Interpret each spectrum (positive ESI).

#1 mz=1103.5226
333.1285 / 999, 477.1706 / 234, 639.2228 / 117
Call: No confident match or formula. tR 831 s.

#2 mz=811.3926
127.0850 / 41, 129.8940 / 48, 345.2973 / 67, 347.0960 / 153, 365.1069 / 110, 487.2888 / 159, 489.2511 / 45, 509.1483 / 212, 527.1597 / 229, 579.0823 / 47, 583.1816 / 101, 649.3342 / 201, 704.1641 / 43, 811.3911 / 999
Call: Not annotated. tR 916 s.

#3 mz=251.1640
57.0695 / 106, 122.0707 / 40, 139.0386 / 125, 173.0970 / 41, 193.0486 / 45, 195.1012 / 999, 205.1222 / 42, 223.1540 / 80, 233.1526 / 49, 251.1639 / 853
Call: Ion formula C15H23O3+; adduct and structure open. Another ion of the same compound would help confirm this. (p = 0.91). tR 920 s.
Assigned peaks: 57.0695 C4H9+ | 139.0386 C7H7O3+ | 195.1012 C11H15O3+ (C4H8 lost) | 205.1222 C13H17O2+ (C2H6O lost) | 233.1526 C15H21O2+ (H2O lost) | 251.1639 C15H23O3+ (precursor)

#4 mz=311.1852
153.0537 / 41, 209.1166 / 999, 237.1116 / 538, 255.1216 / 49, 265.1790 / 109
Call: Ion formula probably C17H27O5+. (p = 0.83). tR 924 s.
Assigned peaks: 153.0537 C8H9O3+ | 209.1166 C12H17O3+ | 237.1116 C13H17O4+ (C4H10O lost) | 255.1216 C13H19O5+ (C4H8 lost) | 265.1790 C16H25O3+ (CH2O2 lost)

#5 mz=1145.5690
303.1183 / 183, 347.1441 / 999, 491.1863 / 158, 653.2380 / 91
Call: Unknown. tR 932 s.

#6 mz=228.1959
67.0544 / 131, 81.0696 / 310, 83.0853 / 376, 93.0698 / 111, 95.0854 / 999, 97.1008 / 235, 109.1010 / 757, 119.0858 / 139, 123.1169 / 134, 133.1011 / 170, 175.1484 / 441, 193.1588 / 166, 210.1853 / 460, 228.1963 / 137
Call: Ion formula C13H26NO2+; adduct and structure open. Class: Fatty Acyls. (p = 1.00). tR 792 s.
Assigned peaks: 67.0544 C5H7+ | 81.0696 C6H9+ | 83.0853 C6H11+ | 93.0698 C7H9+ | 95.0854 C7H11+ | 97.1008 C7H13+ | 109.1010 C8H13+ | 119.0858 C9H11+ | 123.1169 C9H15+ | 133.1011 C10H13+ (C3H13NO2 lost) | 175.1484 C13H19+ (2 H2O + NH3 lost) | 193.1588 C13H21O+ (H2O + NH3 lost) | 210.1853 C13H24NO+ (H2O lost) | 228.1963 C13H26NO2+ (precursor)

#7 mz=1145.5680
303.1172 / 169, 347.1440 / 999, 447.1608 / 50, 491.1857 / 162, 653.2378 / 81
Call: Not annotated. tR 955 s.

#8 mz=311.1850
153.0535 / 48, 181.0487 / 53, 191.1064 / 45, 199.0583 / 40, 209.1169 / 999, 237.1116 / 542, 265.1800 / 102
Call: Ion C17H27O5+, likely [M+H]+ of C17H26O5; structure open. (p = 0.82). tR 955 s.
Assigned peaks: 153.0535 C8H9O3+ | 181.0487 C9H9O4+ | 191.1064 C12H15O2+ | 209.1169 C12H17O3+ | 237.1116 C13H17O4+ (C4H10O lost) | 265.1800 C16H25O3+ (CH2O2 lost)

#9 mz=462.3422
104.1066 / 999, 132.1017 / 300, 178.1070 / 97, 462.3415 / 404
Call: Ion formula C24H48NO7+; adduct and structure open. (p = 0.90). tR 937 s.
Assigned peaks: 104.1066 C5H14NO+ | 132.1017 C6H14NO2+ | 178.1070 C7H16NO4+ | 462.3415 C24H48NO7+ (precursor)

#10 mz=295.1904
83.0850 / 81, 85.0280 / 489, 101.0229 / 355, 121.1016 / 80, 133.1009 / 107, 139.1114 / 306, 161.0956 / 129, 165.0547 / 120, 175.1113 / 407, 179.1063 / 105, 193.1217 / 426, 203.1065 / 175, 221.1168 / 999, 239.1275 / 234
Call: Ion C17H27O4+, likely [M+H]+ of C17H26O4; structure open. (p = 0.87). tR 951 s.
Assigned peaks: 83.0850 C6H11+ | 85.0280 C4H5O2+ | 101.0229 C4H5O3+ | 121.1016 C9H13+ | 133.1009 C10H13+ | 139.1114 C9H15O+ | 161.0956 C11H13O+ | 165.0547 C9H9O3+ | 175.1113 C12H15O+ | 179.1063 C11H15O2+ | 193.1217 C12H17O2+ | 221.1168 C13H17O3+ (C4H10O lost) | 239.1275 C13H19O4+ (C4H8 lost)

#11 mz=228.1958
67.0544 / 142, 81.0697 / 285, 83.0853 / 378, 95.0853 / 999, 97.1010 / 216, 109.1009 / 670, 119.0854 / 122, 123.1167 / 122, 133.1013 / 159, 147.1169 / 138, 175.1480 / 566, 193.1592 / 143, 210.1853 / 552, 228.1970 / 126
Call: Ion formula C13H26NO2+; adduct and structure open. Class: Fatty Acyls. (p = 1.00). tR 784 s.
Assigned peaks: 67.0544 C5H7+ | 81.0697 C6H9+ | 83.0853 C6H11+ | 95.0853 C7H11+ | 97.1010 C7H13+ | 109.1009 C8H13+ | 119.0854 C9H11+ | 123.1167 C9H15+ | 133.1013 C10H13+ (C3H13NO2 lost) | 147.1169 C11H15+ (C2H11NO2 lost) | 175.1480 C13H19+ (2 H2O + NH3 lost) | 193.1592 C13H21O+ (H2O + NH3 lost) | 210.1853 C13H24NO+ (H2O lost) | 228.1970 C13H26NO2+ (precursor)

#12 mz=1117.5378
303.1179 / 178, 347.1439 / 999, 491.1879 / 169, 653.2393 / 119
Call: Unassigned. tR 832 s.

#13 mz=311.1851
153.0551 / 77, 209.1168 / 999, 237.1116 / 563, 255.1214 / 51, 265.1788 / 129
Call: Ion formula probably C17H27O5+. (p = 0.83). tR 945 s.
Assigned peaks: 153.0551 C8H9O3+ | 209.1168 C12H17O3+ | 237.1116 C13H17O4+ (C4H10O lost) | 255.1214 C13H19O5+ (C4H8 lost) | 265.1788 C16H25O3+ (CH2O2 lost)

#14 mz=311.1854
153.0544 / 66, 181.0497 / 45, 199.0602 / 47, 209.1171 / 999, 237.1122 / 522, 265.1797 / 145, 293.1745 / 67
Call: Ion formula probably C17H27O5+. (p = 0.83). tR 788 s.
Assigned peaks: 153.0544 C8H9O3+ | 181.0497 C9H9O4+ | 199.0602 C9H11O5+ | 209.1171 C12H17O3+ | 237.1122 C13H17O4+ (C4H10O lost) | 265.1797 C16H25O3+ (CH2O2 lost) | 293.1745 C17H25O4+ (H2O lost)

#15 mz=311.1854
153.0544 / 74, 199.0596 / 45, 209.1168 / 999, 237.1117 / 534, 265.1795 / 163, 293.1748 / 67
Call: Ion formula probably C17H27O5+. (p = 0.83). tR 800 s.
Assigned peaks: 153.0544 C8H9O3+ | 199.0596 C9H11O5+ | 209.1168 C12H17O3+ | 237.1117 C13H17O4+ (C4H10O lost) | 265.1795 C16H25O3+ (CH2O2 lost) | 293.1748 C17H25O4+ (H2O lost)

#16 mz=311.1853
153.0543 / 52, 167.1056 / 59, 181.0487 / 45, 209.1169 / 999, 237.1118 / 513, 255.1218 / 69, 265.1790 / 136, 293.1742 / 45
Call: Ion formula probably C17H27O5+. (p = 0.83). tR 839 s.
Assigned peaks: 153.0543 C8H9O3+ | 167.1056 C10H15O2+ | 181.0487 C9H9O4+ | 209.1169 C12H17O3+ | 237.1118 C13H17O4+ (C4H10O lost) | 255.1218 C13H19O5+ (C4H8 lost) | 265.1790 C16H25O3+ (CH2O2 lost) | 293.1742 C17H25O4+ (H2O lost)

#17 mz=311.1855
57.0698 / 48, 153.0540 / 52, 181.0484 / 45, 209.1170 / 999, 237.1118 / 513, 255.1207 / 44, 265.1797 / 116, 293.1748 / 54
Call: Ion formula probably C17H27O5+. (p = 0.83). tR 844 s.
Assigned peaks: 57.0698 C4H9+ | 153.0540 C8H9O3+ | 181.0484 C9H9O4+ | 209.1170 C12H17O3+ | 237.1118 C13H17O4+ (C4H10O lost) | 265.1797 C16H25O3+ (CH2O2 lost) | 293.1748 C17H25O4+ (H2O lost)

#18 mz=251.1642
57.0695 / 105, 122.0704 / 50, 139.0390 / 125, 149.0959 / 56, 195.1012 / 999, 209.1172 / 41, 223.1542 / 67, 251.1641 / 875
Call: Ion formula C15H23O3+; adduct and structure open. Class: Benzene and substituted derivatives. (p = 1.00). tR 845 s.
Assigned peaks: 57.0695 C4H9+ | 139.0390 C7H7O3+ | 149.0959 C10H13O+ | 195.1012 C11H15O3+ (C4H8 lost) | 209.1172 C12H17O3+ (C3H6 lost) | 251.1641 C15H23O3+ (precursor)

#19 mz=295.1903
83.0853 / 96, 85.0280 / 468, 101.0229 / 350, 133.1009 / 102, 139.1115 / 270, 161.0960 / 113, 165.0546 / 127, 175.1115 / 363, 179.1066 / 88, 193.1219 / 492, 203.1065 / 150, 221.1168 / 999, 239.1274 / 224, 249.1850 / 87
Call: Ion C17H27O4+, likely [M+H]+ of C17H26O4; structure open. (p = 0.87). tR 952 s.
Assigned peaks: 83.0853 C6H11+ | 85.0280 C4H5O2+ | 101.0229 C4H5O3+ | 133.1009 C10H13+ | 139.1115 C9H15O+ | 161.0960 C11H13O+ | 165.0546 C9H9O3+ | 175.1115 C12H15O+ | 179.1066 C11H15O2+ | 193.1219 C12H17O2+ | 221.1168 C13H17O3+ (C4H10O lost) | 239.1274 C13H19O4+ (C4H8 lost) | 249.1850 C16H25O2+ (CH2O2 lost)

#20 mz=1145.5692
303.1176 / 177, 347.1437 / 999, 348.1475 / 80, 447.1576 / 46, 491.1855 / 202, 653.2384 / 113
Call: Unassigned. tR 933 s.

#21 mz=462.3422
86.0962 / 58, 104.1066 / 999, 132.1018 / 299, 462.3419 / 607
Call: Ion formula C24H48NO7+; adduct and structure open. (p = 0.90). tR 981 s.
Structure candidates for C24H47NO7 [M+H]+, most likely first: LDGCC 14:0, CCCCCCCCCCCCCC(=O)OCC(O)COC(OCC[N+](C)(C)C)C(=O)[O-]: 0.38 | not listed: 0.62
Assigned peaks: 86.0962 C5H12N+ | 104.1066 C5H14NO+ | 132.1018 C6H14NO2+ | 462.3419 C24H48NO7+ (precursor)

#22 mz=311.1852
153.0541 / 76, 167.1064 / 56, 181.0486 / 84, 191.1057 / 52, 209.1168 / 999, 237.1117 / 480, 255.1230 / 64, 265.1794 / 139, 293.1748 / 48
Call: Ion formula C17H27O5+; adduct and structure open. (p = 0.94). tR 799 s.
Assigned peaks: 153.0541 C8H9O3+ | 167.1064 C10H15O2+ | 181.0486 C9H9O4+ | 191.1057 C12H15O2+ | 209.1168 C12H17O3+ | 237.1117 C13H17O4+ (C4H10O lost) | 255.1230 C13H19O5+ (C4H8 lost) | 265.1794 C16H25O3+ (CH2O2 lost) | 293.1748 C17H25O4+ (H2O lost)

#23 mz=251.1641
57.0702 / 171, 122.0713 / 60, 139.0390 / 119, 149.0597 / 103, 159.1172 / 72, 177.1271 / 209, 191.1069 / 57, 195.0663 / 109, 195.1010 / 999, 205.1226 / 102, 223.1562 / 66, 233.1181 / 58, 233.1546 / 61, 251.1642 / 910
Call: Ion formula C15H23O3+; adduct and structure open. (p = 1.00). tR 968 s.
Assigned peaks: 57.0702 C4H9+ | 139.0390 C7H7O3+ | 149.0597 C9H9O2+ | 159.1172 C12H15+ (C3H8O3 lost) | 177.1271 C12H17O+ (C3H6O2 lost) | 191.1069 C12H15O2+ (C3H8O lost) | 195.1010 C11H15O3+ (C4H8 lost) | 205.1226 C13H17O2+ (C2H6O lost) | 251.1642 C15H23O3+ (precursor)

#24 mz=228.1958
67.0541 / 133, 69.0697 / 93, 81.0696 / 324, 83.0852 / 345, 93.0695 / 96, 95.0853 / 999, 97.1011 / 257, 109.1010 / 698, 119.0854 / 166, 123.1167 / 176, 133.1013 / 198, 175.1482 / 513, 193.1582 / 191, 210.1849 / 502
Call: Ion formula C13H26NO2+; adduct and structure open. (p = 1.00). tR 792 s.
Assigned peaks: 67.0541 C5H7+ | 69.0697 C5H9+ | 81.0696 C6H9+ | 83.0852 C6H11+ | 93.0695 C7H9+ | 95.0853 C7H11+ | 97.1011 C7H13+ | 109.1010 C8H13+ | 119.0854 C9H11+ | 123.1167 C9H15+ | 133.1013 C10H13+ (C3H13NO2 lost) | 175.1482 C13H19+ (2 H2O + NH3 lost) | 193.1582 C13H21O+ (H2O + NH3 lost) | 210.1849 C13H24NO+ (H2O lost)

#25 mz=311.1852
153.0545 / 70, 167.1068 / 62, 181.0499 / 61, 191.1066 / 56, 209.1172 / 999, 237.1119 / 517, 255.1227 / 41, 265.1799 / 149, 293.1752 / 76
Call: Ion C17H27O5+, likely [M+H]+ of C17H26O5; structure open. (p = 0.90). tR 823 s.
Assigned peaks: 153.0545 C8H9O3+ | 167.1068 C10H15O2+ | 181.0499 C9H9O4+ | 191.1066 C12H15O2+ | 209.1172 C12H17O3+ | 237.1119 C13H17O4+ (C4H10O lost) | 255.1227 C13H19O5+ (C4H8 lost) | 265.1799 C16H25O3+ (CH2O2 lost)

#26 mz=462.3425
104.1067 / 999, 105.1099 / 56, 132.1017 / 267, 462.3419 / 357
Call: Ion formula C24H48NO7+; adduct and structure open. (p = 0.90). tR 971 s.
Structure candidates for C24H47NO7 [M+H]+, most likely first: LDGCC 14:0, CCCCCCCCCCCCCC(=O)OCC(O)COC(OCC[N+](C)(C)C)C(=O)[O-]: 0.38 | not listed: 0.62
Assigned peaks: 104.1067 C5H14NO+ | 132.1017 C6H14NO2+ | 462.3419 C24H48NO7+ (precursor)

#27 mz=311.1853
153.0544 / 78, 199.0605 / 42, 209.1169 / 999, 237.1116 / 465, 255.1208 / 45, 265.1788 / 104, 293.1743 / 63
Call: Ion C17H27O5+, likely [M+H]+ of C17H26O5; structure open. (p = 0.81). tR 866 s.
Assigned peaks: 153.0544 C8H9O3+ | 199.0605 C9H11O5+ | 209.1169 C12H17O3+ | 237.1116 C13H17O4+ (C4H10O lost) | 265.1788 C16H25O3+ (CH2O2 lost) | 293.1743 C17H25O4+ (H2O lost)

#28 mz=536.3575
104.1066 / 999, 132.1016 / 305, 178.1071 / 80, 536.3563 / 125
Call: Best formula C30H49NO7 as [M+H]+; not identified further. tR 964 s.
Assigned peaks: 104.1066 C5H14NO+ | 132.1016 C6H14NO2+ | 178.1071 C7H16NO4+ | 536.3563 C30H50NO7+ (precursor)

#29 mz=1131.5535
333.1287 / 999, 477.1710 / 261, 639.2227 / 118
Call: No confident match or formula. tR 934 s.

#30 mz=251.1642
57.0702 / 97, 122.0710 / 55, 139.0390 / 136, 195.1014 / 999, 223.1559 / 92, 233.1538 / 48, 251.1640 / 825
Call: Ion formula C15H23O3+; adduct and structure open. Another ion of the same compound would help confirm this. (p = 0.91). tR 814 s.
Assigned peaks: 57.0702 C4H9+ | 139.0390 C7H7O3+ | 195.1014 C11H15O3+ (C4H8 lost) | 233.1538 C15H21O2+ (H2O lost) | 251.1640 C15H23O3+ (precursor)

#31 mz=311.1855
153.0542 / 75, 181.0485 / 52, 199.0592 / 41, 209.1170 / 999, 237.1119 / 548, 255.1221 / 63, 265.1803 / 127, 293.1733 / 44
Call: Ion formula probably C17H27O5+. (p = 0.83). tR 814 s.
Assigned peaks: 153.0542 C8H9O3+ | 181.0485 C9H9O4+ | 199.0592 C9H11O5+ | 209.1170 C12H17O3+ | 237.1119 C13H17O4+ (C4H10O lost) | 255.1221 C13H19O5+ (C4H8 lost) | 293.1733 C17H25O4+ (H2O lost)

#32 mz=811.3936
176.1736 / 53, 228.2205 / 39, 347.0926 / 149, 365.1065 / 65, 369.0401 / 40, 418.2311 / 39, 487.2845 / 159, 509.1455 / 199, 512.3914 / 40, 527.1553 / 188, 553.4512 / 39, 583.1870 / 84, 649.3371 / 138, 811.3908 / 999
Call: Not annotated. tR 916 s.

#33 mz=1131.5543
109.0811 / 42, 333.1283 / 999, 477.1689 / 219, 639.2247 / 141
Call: No confident match or formula. tR 957 s.

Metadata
MS platform: LTQ Orbitrap Elite
Run details: run type: blank
Project: Non-targted LC-MS/MS of Ostreopsis exometabolome from culture PPL extracts and PLTX standard
Keywords: Ostreopsis, DOM, exometabolome
